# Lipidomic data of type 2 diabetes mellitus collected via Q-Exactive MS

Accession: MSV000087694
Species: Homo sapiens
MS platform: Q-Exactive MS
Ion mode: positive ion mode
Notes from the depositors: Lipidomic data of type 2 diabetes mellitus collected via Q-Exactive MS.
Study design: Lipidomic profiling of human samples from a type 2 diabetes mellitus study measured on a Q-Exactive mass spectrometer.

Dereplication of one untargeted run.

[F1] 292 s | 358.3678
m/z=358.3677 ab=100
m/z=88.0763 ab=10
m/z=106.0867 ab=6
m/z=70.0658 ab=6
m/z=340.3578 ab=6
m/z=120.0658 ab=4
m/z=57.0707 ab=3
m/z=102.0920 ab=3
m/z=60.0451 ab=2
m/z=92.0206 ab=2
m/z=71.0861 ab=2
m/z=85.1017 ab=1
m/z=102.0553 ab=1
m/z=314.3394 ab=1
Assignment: Level 3: related to the [M+H]+ ion of Lauryldiethanolamine, CCCCCCCCCCCCN(CCO)CCO, with +C6H12 (+84.0939 Da). Ion C22H48NO2+, neutral C22H47NO2. Probably C6H12 more (longer chain); the site is not known. The formula is firmer than the structure.
Fragment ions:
57.0707 C4H9+
60.0451 C2H6NO+
70.0658 C4H8N+
71.0861 C5H11+
85.1017 C6H13+
88.0763 C4H10NO+
102.0920 C5H12NO+
106.0867 C4H12NO2+
340.3578 C22H46NO+
358.3677 C22H48NO2+ precursor

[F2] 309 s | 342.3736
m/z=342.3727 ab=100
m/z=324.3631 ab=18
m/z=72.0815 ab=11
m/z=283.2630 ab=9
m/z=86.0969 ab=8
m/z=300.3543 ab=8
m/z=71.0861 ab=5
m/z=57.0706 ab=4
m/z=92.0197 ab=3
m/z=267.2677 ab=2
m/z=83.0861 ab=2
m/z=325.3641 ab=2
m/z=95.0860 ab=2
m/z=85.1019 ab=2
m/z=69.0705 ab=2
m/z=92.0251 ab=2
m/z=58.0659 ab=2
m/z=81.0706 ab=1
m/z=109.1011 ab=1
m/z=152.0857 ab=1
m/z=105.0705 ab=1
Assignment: C22H48NO+; most likely C22H47NO as [M+H]+. No structure assigned. Likely class: Organonitrogen compounds.
Fragment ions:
57.0706 C4H9+
58.0659 C3H8N+
69.0705 C5H9+
71.0861 C5H11+
72.0815 C4H10N+
81.0706 C6H9+
83.0861 C6H11+
85.1019 C6H13+
86.0969 C5H12N+
95.0860 C7H11+
109.1011 C8H13+
324.3631 C22H46N+
342.3727 C22H48NO+ precursor
Candidates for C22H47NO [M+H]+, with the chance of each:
1-(nonadecylamino)propan-2-ol, CCCCCCCCCCCCCCCCCCCNCC(C)O: 6%
3-(octadecylamino)butan-2-ol, CCCCCCCCCCCCCCCCCCNC(C)C(C)O: 4%
other: 90%

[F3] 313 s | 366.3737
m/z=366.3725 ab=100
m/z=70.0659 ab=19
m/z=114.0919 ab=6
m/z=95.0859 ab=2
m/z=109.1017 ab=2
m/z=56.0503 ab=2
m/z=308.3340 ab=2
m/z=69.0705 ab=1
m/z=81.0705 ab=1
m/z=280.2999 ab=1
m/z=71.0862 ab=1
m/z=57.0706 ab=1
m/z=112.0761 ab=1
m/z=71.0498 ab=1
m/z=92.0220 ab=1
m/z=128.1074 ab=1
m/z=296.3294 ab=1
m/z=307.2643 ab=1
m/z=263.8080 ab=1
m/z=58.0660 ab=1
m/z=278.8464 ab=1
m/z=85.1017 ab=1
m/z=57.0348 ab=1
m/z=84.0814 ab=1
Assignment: Ion formula C24H48NO+; adduct and structure open.
Fragment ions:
56.0503 C3H6N+
57.0706 C4H9+
58.0660 C3H8N+
69.0705 C5H9+
70.0659 C4H8N+
71.0498 C4H7O+
71.0862 C5H11+
81.0705 C6H9+
84.0814 C5H10N+
85.1017 C6H13+
95.0859 C7H11+
109.1017 C8H13+
112.0761 C6H10NO+
114.0919 C6H12NO+
128.1074 C7H14NO+
280.2999 C19H38N+
366.3725 C24H48NO+ precursor

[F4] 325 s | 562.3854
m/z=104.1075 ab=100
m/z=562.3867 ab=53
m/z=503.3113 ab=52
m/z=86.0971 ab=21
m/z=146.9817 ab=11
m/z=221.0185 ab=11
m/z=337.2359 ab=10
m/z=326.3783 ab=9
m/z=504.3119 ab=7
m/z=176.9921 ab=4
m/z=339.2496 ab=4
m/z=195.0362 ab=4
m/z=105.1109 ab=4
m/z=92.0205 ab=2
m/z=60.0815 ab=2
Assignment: C27H58NNaO7P+; most likely C27H58NO7P as [M+Na]+. No structure assigned. Likely class: Glycerophospholipids.
Fragment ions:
86.0971 C5H12N+
104.1075 C5H14NO+
146.9817 C2H5NaO4P+
176.9921 C3H7NaO5P+
221.0185 C5H11NaO6P+
326.3783 C22H48N+
503.3113 C24H49NaO7P+
562.3867 C27H58NNaO7P+ precursor

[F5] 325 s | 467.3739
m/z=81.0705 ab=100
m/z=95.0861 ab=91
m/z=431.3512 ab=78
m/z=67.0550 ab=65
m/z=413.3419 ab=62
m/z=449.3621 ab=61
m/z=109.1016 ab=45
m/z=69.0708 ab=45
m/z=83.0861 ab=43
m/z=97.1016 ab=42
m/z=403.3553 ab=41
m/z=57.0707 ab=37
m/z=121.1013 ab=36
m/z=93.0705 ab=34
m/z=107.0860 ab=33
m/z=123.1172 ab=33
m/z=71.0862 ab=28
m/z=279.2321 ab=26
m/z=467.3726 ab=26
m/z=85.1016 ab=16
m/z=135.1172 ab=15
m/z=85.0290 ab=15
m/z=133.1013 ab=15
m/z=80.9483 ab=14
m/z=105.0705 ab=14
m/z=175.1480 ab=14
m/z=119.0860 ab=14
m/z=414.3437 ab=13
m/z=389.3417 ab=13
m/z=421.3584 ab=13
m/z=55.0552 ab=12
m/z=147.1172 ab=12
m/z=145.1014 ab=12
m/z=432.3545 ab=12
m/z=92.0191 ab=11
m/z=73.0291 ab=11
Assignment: Ion formula C28H51O5+; adduct and structure open.
Fragment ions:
55.0552 C4H7+
57.0707 C4H9+
67.0550 C5H7+
69.0708 C5H9+
71.0862 C5H11+
73.0291 C3H5O2+
81.0705 C6H9+
83.0861 C6H11+
85.0290 C4H5O2+
85.1016 C6H13+
93.0705 C7H9+
95.0861 C7H11+
97.1016 C7H13+
105.0705 C8H9+
107.0860 C8H11+
109.1016 C8H13+
119.0860 C9H11+
121.1013 C9H13+
123.1172 C9H15+
133.1013 C10H13+
135.1172 C10H15+
145.1014 C11H13+
147.1172 C11H15+
175.1480 C13H19+
279.2321 C18H31O2+
389.3417 C26H45O2+
413.3419 C28H45O2+
467.3726 C28H51O5+ precursor

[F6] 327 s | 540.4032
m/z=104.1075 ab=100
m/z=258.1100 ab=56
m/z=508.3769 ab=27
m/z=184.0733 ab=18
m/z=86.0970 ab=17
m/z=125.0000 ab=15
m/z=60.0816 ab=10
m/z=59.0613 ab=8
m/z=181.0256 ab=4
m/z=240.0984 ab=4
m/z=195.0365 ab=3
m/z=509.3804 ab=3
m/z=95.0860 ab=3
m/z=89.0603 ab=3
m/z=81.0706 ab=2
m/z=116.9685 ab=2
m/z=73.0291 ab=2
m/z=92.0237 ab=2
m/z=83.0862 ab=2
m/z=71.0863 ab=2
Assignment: C27H59NO7P+; most likely C27H58NO7P as [M+H]+. No structure assigned. Likely class: Glycerophospholipids. This ion alone may not settle the call.
Fragment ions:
60.0816 C3H10N+
86.0970 C5H12N+
104.1075 C5H14NO+
125.0000 C2H6O4P+
184.0733 C5H15NO4P+
508.3769 C26H55NO6P+

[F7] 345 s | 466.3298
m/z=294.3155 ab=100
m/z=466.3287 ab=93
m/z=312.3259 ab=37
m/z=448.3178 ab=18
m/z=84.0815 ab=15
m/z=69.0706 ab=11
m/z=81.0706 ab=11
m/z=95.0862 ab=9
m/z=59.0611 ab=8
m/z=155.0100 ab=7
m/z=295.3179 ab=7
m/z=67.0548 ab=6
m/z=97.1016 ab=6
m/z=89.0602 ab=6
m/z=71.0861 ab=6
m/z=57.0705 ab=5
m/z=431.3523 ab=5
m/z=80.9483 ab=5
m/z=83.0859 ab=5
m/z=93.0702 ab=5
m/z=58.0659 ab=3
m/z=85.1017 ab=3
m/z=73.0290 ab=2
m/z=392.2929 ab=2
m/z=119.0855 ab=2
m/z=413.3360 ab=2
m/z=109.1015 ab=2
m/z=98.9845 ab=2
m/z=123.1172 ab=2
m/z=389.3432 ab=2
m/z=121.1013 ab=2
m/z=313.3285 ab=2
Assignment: C23H49NO6P+; most likely C23H48NO6P as [M+H]+. No structure assigned. Likely class: Glycerophospholipids.
Fragment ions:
57.0705 C4H9+
67.0548 C5H7+
69.0706 C5H9+
71.0861 C5H11+
81.0706 C6H9+
83.0859 C6H11+
84.0815 C5H10N+
93.0702 C7H9+
95.0862 C7H11+
97.1016 C7H13+
155.0100 C3H8O5P+
294.3155 C20H40N+
466.3287 C23H49NO6P+ precursor

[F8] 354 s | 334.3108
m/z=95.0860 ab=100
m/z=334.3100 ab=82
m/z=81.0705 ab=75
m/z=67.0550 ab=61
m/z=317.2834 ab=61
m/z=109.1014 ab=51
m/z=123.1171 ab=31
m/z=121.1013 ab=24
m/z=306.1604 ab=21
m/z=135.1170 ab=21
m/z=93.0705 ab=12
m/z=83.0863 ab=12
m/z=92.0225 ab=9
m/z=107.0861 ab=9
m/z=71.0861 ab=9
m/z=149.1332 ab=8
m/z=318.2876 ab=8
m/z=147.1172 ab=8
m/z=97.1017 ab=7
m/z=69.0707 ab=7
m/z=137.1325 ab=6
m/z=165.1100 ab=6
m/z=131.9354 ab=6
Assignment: Ion formula C22H40NO+; adduct and structure open.
Fragment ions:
67.0550 C5H7+
69.0707 C5H9+
71.0861 C5H11+
81.0705 C6H9+
83.0863 C6H11+
93.0705 C7H9+
95.0860 C7H11+
97.1017 C7H13+
107.0861 C8H11+
109.1014 C8H13+
121.1013 C9H13+
123.1171 C9H15+
135.1170 C10H15+
137.1325 C10H17+
147.1172 C11H15+
149.1332 C11H17+
334.3100 C22H40NO+ precursor

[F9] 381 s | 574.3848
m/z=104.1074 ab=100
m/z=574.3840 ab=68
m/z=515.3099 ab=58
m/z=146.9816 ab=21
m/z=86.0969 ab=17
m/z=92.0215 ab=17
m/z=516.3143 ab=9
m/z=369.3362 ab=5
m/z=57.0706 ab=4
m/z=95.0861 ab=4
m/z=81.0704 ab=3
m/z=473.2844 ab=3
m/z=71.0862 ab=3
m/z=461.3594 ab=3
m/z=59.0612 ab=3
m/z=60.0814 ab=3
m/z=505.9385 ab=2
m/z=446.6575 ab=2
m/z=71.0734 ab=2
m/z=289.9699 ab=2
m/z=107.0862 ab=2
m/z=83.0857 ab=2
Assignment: C28H58NNaO7P+; most likely C28H58NO7P as [M+Na]+. No structure assigned. Likely class: Glycerophospholipids.
Fragment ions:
57.0706 C4H9+
86.0969 C5H12N+
95.0861 C7H11+
104.1074 C5H14NO+
146.9816 C2H5NaO4P+
574.3840 C28H58NNaO7P+ precursor

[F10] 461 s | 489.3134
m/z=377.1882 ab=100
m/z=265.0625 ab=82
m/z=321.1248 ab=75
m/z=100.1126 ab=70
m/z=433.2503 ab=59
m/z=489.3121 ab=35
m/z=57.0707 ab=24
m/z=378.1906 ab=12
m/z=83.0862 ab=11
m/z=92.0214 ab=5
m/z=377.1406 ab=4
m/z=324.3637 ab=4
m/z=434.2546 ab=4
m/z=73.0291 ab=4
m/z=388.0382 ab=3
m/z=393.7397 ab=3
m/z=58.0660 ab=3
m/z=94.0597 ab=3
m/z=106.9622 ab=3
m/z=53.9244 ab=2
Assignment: C29H46O4P+; most likely C29H45O4P as [M+H]+. No structure assigned. Likely class: Organic phosphoric acids and derivatives.
Fragment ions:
57.0707 C4H9+
83.0862 C6H11+
265.0625 C13H14O4P+
377.1882 C21H30O4P+
433.2503 C25H38O4P+
489.3121 C29H46O4P+ precursor
Candidates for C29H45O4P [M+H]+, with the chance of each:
bis(2,4-ditert-butylphenyl) methyl phosphate, COP(=O)(Oc1ccc(C(C)(C)C)cc1C(C)(C)C)Oc1ccc(C(C)(C)C)cc1C(C)(C)C: 30%
Cc1cc(C(C)(C)C)c(OP(=O)(O)Oc2ccc(C(C)(C)C)cc2C(C)(C)C)c(C(C)(C)C)c1 (in silico): 8%
other: 62%

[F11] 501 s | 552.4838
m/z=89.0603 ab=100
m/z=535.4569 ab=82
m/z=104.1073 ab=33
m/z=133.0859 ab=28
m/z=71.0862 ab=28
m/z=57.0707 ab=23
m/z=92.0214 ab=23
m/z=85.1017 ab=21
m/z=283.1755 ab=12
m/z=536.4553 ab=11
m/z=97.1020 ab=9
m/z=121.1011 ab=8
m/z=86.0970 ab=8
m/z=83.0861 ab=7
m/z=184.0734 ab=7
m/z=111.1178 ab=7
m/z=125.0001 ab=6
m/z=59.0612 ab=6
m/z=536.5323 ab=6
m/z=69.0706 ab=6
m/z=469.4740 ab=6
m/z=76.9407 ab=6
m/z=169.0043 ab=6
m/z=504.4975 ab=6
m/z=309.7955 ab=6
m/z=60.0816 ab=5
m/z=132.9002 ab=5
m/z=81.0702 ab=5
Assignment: Ion formula C30H66NO7+; adduct and structure open. Likely class: Organooxygen compounds.
Fragment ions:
57.0707 C4H9+
69.0706 C5H9+
71.0862 C5H11+
81.0702 C6H9+
83.0861 C6H11+
85.1017 C6H13+
97.1020 C7H13+
111.1178 C8H15+
121.1011 C9H13+
283.1755 C12H27O7+
535.4569 C30H63O7+
536.4553 C29H62NO7+

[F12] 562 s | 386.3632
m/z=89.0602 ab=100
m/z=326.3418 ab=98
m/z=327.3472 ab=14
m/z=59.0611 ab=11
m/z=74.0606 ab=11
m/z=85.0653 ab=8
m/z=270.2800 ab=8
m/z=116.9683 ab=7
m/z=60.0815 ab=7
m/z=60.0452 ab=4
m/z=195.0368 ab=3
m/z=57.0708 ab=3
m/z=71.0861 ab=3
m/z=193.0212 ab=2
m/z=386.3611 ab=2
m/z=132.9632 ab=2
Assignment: Ion formula C23H48NO3+; adduct and structure open.
Fragment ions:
60.0815 C3H10N+
74.0606 C3H8NO+
85.0653 C5H9O+
270.2800 C17H36NO+
326.3418 C21H44NO+
386.3611 C23H48NO3+ precursor
